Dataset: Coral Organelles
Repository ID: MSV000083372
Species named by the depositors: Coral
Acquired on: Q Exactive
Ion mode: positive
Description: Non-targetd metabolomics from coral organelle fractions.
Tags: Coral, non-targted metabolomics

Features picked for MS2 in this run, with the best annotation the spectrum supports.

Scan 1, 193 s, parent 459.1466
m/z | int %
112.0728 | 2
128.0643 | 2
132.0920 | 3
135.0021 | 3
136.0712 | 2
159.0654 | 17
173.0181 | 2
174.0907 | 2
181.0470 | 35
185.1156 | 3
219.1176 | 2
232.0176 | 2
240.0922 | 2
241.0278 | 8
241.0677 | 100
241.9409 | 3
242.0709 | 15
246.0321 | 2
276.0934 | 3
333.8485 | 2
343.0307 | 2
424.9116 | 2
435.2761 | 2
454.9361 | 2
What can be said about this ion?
Assigned ions: 241.0677 C9H14NaO6+, 181.0470 C7H10NaO4+, 159.0654 C7H11O4+. Composition C18H28NaO12+; not identified further. Estimated probability 0.96.

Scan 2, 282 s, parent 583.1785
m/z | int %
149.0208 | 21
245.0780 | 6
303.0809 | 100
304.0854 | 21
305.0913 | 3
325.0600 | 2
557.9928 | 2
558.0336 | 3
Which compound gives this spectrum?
Fragments: 245.0780 C12H14NaO4+, 149.0208 C6H6NaO3+. Composition C28H32NaO12+; not identified further. Likely class: Benzene and substituted derivatives. Estimated probability 0.93.

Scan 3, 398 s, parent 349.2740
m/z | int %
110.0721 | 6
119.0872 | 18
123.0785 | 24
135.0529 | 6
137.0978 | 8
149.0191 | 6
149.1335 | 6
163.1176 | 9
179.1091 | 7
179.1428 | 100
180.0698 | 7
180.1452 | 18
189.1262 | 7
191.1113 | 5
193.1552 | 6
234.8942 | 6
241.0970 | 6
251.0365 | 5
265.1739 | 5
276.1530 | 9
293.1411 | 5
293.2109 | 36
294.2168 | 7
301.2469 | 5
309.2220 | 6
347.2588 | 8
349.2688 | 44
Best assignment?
Main product ions: 293.2109 C18H29O3+, 179.1428 C12H19O+, 149.1335 C11H17+. Composition C22H37O3+; not identified further. Estimated probability 0.94.
Structure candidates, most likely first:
  12,15-Epoxy-13,14-dimethyleicosa-10,12,14-trienoic acid, CCCCCc1oc(C=CCCCCCCCCC(=O)O)c(C)c1C as [M+H]+ 0.12
  CCCC=Cc1oc(CCCCCCCCCCC(=O)O)c(C)c1C as [M+H]+ 0.11
  13-(5-pentylfuran-2-yl)tridec-8-enoic acid, CCCCCc1ccc(CCCCC=CCCCCCCC(=O)O)o1 as [M+H]+ 0.07
  C=C(C)CC=CC1OC(C)(CC(=C)C(C)CC=CC(O)CO)CC1C as [M+H]+ (in silico) 0.05
  Amphidinin A, C=C(C)CC=CC1OC(C)(CC(=C)C(C)CC(O)CC(O)CO)CC1C as [M+H-H2O]+ 0.03
  other 0.62

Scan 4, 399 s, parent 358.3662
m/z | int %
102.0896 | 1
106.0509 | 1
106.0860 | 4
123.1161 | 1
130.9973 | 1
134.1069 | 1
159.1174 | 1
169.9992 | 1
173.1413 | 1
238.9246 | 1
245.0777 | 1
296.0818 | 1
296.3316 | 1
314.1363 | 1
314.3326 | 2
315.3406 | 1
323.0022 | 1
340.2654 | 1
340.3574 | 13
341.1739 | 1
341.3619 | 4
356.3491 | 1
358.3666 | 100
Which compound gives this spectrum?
Fragments: 340.3574 C22H46NO+, 296.3316 C20H42N+, 123.1161 C9H15+. Composition C22H48NO2+; not identified further. Estimated probability 1.00.
